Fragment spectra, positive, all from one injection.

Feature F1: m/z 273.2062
strong (>30%): 71.0493 [C4H7O+] 95.0856 [C7H11+] 107.0857 [C8H11+] 133.1014 [C10H13+] 145.1013 [C11H13+] 149.1326 [C11H17+] 151.1119 191.1797 [C14H23+ loss of CH6O4] 201.1641 [C15H21+ loss of H8O4] 219.1746 [C15H23O+ loss of 3 H2O] 237.1851 [C15H25O2+ loss of 2 H2O]
medium (5-30%): 81.0700 [C6H9+] 89.0598 93.0700 [C7H9+] 97.0650 [C6H9O+] 99.0805 [C6H11O+] 105.0700 [C8H9+] 109.1013 [C8H13+] 111.0806 [C7H11O+] 119.0857 [C9H11+] 121.1013 123.1170 [C9H15+] 125.0963 [C8H13O+] 127.1119 [C8H15O+] 135.1170 [C10H15+] 137.0964 [C9H13O+] 147.1170 [C11H15+] 159.1170 [C12H15+] 161.1326 [C12H17+] 163.1119 173.1328 [C13H17+] 175.1483 [C13H19+ loss of C2H10O4] 191.1435 [C13H19O+ loss of C2H10O3] 209.1904 [C14H25O+ loss of CH2O2 + H2O] 220.1780 238.1883
What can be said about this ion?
Likely formula C15H28O4 ([M+H]+, ion C15H29O4+). Elutes at 3.3 min.

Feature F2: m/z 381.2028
strong (>30%): 136.0395 [C7H6NO2+] 381.2016 [precursor]
medium (5-30%): 69.0701 [C5H9+] 86.0965 [C5H12N+] 108.0444 [C6H6NO+] 130.0864 [C6H12NO2+] 132.1021 [C6H14NO2+] 154.0500 [C7H8NO3+] 185.1175 [C10H17O3+] 335.1966 [C18H27N2O4+ loss of CH2O2] 363.1912 [C19H27N2O5+ loss of H2O]
weak (<5%): 67.0544 71.0493 74.0237 [C2H4NO2+] 81.0699 [C6H9+] 97.0650 [C6H9O+] 112.0758 [C6H10NO+] 115.0755 [C6H11O2+] 121.1013 123.1168 137.0430 149.0962 151.0728 152.0570 153.0885 165.0886 167.1068 [C10H15O2+] 182.1542 [C11H20NO+] 183.0991 198.1127 [C10H16NO3+] 289.1266 297.1486 317.1857 [C18H25N2O3+ loss of CH2O2 + H2O] 336.1989 341.1371 364.1949
What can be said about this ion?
C19H29N2O6+ fits the precursor and fragments; [M+H]+ of C19H28N2O6. Structure not assigned. Elutes at 3.4 min.

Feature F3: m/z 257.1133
strong (>30%): 112.0757 [C6H10NO+] 140.0707 [C7H10NO2+] 141.0658 [C6H9N2O2+]
medium (5-30%): 55.0546 [C4H7+] 69.0336 [C4H5O+] 113.0710 [C5H9N2O+] 158.0812 [C7H12NO3+ loss of C4H5NO2] 186.0762 [C8H12NO4+ loss of C3H5NO] 187.0713 [C7H11N2O4+ loss of C4H6O] 229.1184 [C10H17N2O4+ loss of CO] 257.1131 [precursor]
weak (<5%): 70.0286 84.0808 97.1012 115.0866 128.0706 130.0864 142.0696 169.0608 183.1130 [C9H15N2O2+ loss of C2H2O3] 201.1235 204.0868 211.1078
Which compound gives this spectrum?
The ion is C11H17N2O5+. Elutes at 3.2 min.

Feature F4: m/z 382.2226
strong (>30%): 151.0728 165.0885 185.1174 [C10H17O3+] 198.1127 [C10H16NO3+]
medium (5-30%): 67.0544 [C5H7+] 81.0700 [C6H9+] 97.1014 [C7H13+] 109.0285 [C6H5O2+] 121.1013 123.1169 [C9H15+] 125.0598 [C7H9O2+] 149.0960 [C10H13O+] 152.0582 152.0773 153.0904 [C9H13O2+] 166.0928 167.1068 [C10H15O2+] 181.0854 [C10H13O3+] 186.1209 188.0708 [C11H10NO2+] 195.0991 196.1027 199.1155 227.1252 245.0962 290.1319 317.0992 318.1027 341.1362 349.1254 350.1285
weak (<5%): 69.0700 [C5H9+] 93.0701 [C7H9+] 197.1165 [C11H17O3+] 289.1513 319.1145
Identity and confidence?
The ion is C20H32NO6+. Elutes at 3.3 min.

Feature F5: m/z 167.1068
strong (>30%): 79.0543 [C6H7+ loss of C4H8O2] 93.0700 [C7H9+ loss of C3H6O2] 121.1013 167.1068 [precursor]
medium (5-30%): 67.0544 [C5H7+] 81.0700 [C6H9+ loss of C4H6O2] 95.0856 [C7H11+ loss of C3H4O2] 97.0649 [C6H9O+ loss of C4H6O] 107.0856 [C8H11+ loss of C2H4O2] 111.0442 [C6H7O2+ loss of C4H8] 122.1046 123.0805 [C8H11O+ loss of C2H4O] 125.0598 [C7H9O2+ loss of C3H6] 131.0857 [C10H11+ loss of 2 H2O] 149.0962 [C10H13O+ loss of H2O]
weak (<5%): 55.0546 [C4H7+] 57.0338 [C3H5O+] 69.0700 [C5H9+ loss of C5H6O2] 80.0576 83.0492 [C5H7O+ loss of C5H8O] 91.0543 [C7H7+ loss of C3H8O2] 94.0732 105.0700 [C8H9+ loss of C2H6O2] 107.0492 [C7H7O+ loss of C3H8O] 123.1168 124.0838 126.0631 139.1120 150.0997
Annotation?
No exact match. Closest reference: FA 9:2 ([M+H]+ 155.1067), shifted by +12.0000 (+C). Likely C10H14O2, observed as [M+H]+. Treat the relationship as a lead only. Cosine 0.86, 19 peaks. Elutes at 3.2 min.

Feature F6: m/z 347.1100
strong (>30%): 201.0524 [C10H10NaO3+] 347.1103 [precursor]
medium (5-30%): 136.0619 169.0473 [C6H10NaO4+] 202.0559
weak (<5%): 71.0493 79.0543 81.0700 85.0285 93.0699 95.0492 105.0700 109.1012 121.1013 123.1170 136.0399 151.0392 151.0739 163.0729 167.1067 185.1174 [C10H17O3+] 209.0448 219.0633 242.0785 246.1071 247.1292 255.1280 256.1335 257.0466 328.2484
Which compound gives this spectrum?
Likely formula C16H20O7 ([M+Na]+, ion C16H20NaO7+). Elutes at 3.4 min.

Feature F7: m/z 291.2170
strong (>30%): 71.0493 [C4H7O+] 133.1013 [C10H13+] 149.1326 [C11H17+] 191.1797 [C14H23+] 201.1640 [C15H21+ loss of H10O5] 219.1745 [C15H23O+ loss of H8O4] 237.1851 [C15H25O2+ loss of 3 H2O]
medium (5-30%): 81.0700 [C6H9+] 89.0598 [C4H9O2+] 93.0700 [C7H9+] 95.0856 [C7H11+] 99.0806 [C6H11O+] 105.0700 [C8H9+] 107.0856 [C8H11+] 109.1013 [C8H13+] 111.0805 [C7H11O+] 119.0856 [C9H11+] 121.1013 123.1169 [C9H15+] 125.0962 [C8H13O+] 127.1118 [C8H15O+] 135.1170 [C10H15+] 137.0963 [C9H13O+] 145.1013 [C11H13+] 147.1170 [C11H15+] 151.1119 [C10H15O+] 159.1169 [C12H15+] 161.1326 [C12H17+] 163.1122 173.1325 [C13H17+] 175.1482 [C13H19+] 191.1436 [C13H19O+] 209.1904 [C14H25O+ loss of CH6O4] 220.1782 233.1150 238.1882
What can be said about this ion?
Likely formula C15H30O5 ([M+H]+, ion C15H31O5+). Elutes at 3.4 min.

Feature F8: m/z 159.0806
strong (>30%): 144.0571 [C10H8O+•] 159.0805 [precursor]
weak (<5%): 67.0544 71.0493 81.0699 83.0491 95.0491 95.0856 97.0284 99.0443 103.0545 111.0441 113.0597 115.0538 117.0703 123.0442 123.1169 129.0698 131.0492 [C9H7O+ loss of C2H4] 131.0856 132.0571 141.0547 145.0600 155.0608
Identity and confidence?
Likely formula C11H10O ([M+H]+, ion C11H11O+). Elutes at 3.2 min.
Possible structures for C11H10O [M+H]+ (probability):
- 13% 2-methoxynaphthalene, COc1ccc2ccccc2c1
- 8% 1-methoxynaphthalene, COc1cccc2ccccc12
- 79% something else

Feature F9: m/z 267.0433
strong (>30%): 210.0221 [C9H8NO3S+ loss of C2H3NO] 267.0436 [precursor]
medium (5-30%): 211.0253 221.0380 [C10H9N2O2S+ loss of CH2O2]
weak (<5%): 164.0162 192.0108 207.0649 222.0411 222.1112 249.0335 249.0752 250.1075
What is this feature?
Likely formula C11H10N2O4S ([M+H]+, ion C11H11N2O4S+). Class: Carboxylic acids and derivatives. Elutes at 3.4 min.
Possible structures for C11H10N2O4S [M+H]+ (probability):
- 48% COc1ccc2nc(C(=O)NCC(=O)O)sc2c1
- 52% something else

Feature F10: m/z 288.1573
strong (>30%): 81.0700 [C6H9+] 175.0784 196.1020 205.1073 243.1077 288.1568 [precursor]
medium (5-30%): 55.0546 [C4H7+] 67.0544 [C5H7+] 79.0542 [C6H7+] 93.0699 [C7H9+] 113.0597 [C6H9O2+] 121.1012 123.1169 [C9H15+] 131.0625 135.1168 [C10H15+] 149.0962 [C10H13O+] 151.0729 [C7H12NaO2+] 163.0729 [C8H12NaO2+] 165.0546 [C9H9O3+] 166.0734 167.1068 [C10H15O2+] 184.0841 185.1172 [C10H17O3+] 195.0992 [C9H16NaO3+ loss of C6H7N] 206.1073 212.0707 217.1169 244.1102 246.1318 271.0598 271.1079
weak (<5%): 95.0856 [C7H11+] 107.0492 [C7H7O+] 107.0855 [C8H11+] 165.0889 [C8H14NaO2+] 225.0959
Annotation?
The ion is C15H23NNaO3+. Another ion of the same compound would help confirm this. Elutes at 3.1 min.

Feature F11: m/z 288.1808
strong (>30%): 90.0550 [C3H8NO2+] 125.0962 [C8H13O+] 202.1075 [C9H16NO4+ loss of C5H10O]
medium (5-30%): 57.0338 [C3H5O+] 97.1013 [C7H13+] 135.1169 [C10H15+] 153.1275 [C10H17O+] 156.1021 [C8H14NO2+] 181.1224 [C11H17O2+] 184.0970 [C9H14NO3+] 252.1596 [C14H22NO3+ loss of 2 H2O] 270.1702 [C14H24NO4+ loss of H2O]
weak (<5%): 55.0546 69.0338 69.0700 81.0699 88.0394 [C3H6NO2+] 91.0584 107.0855 113.0597 126.0995 128.0703 131.0703 144.0658 163.1117 172.0605 185.1003 190.0710 203.1114 253.1617 271.1732
What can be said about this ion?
Likely formula C14H25NO5 ([M+H]+, ion C14H26NO5+). Class: Carboxylic acids and derivatives. Elutes at 3.6 min.

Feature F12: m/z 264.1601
strong (>30%): 95.0855 [C7H11+] 123.0804 [C8H11O+]
medium (5-30%): 67.0544 [C5H7+] 114.0914 [C6H12NO+] 142.0863 [C7H12NO2+] 165.1274 [C11H17O+ loss of C4H5NO2] 264.1595 [precursor]
weak (<5%): 55.0545 81.0699 93.0700 96.0888 124.0838 137.0961 137.1324 140.0707 141.0786 152.1069 168.1018 193.1225 218.1540 236.1645 [C14H22NO2+ loss of CO]
Which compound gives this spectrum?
The ion is C15H22NO3+. Elutes at 3.2 min.

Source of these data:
Species: Alternaria
Acquired on: Q Exactive
Study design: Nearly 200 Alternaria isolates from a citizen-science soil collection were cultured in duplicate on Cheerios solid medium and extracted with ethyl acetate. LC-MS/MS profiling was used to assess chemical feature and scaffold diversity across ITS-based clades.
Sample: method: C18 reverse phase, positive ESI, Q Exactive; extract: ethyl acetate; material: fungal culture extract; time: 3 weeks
Data set: Chemical and Genetic Fungal Diversity
Tags: LCMS, ALTERNARIA
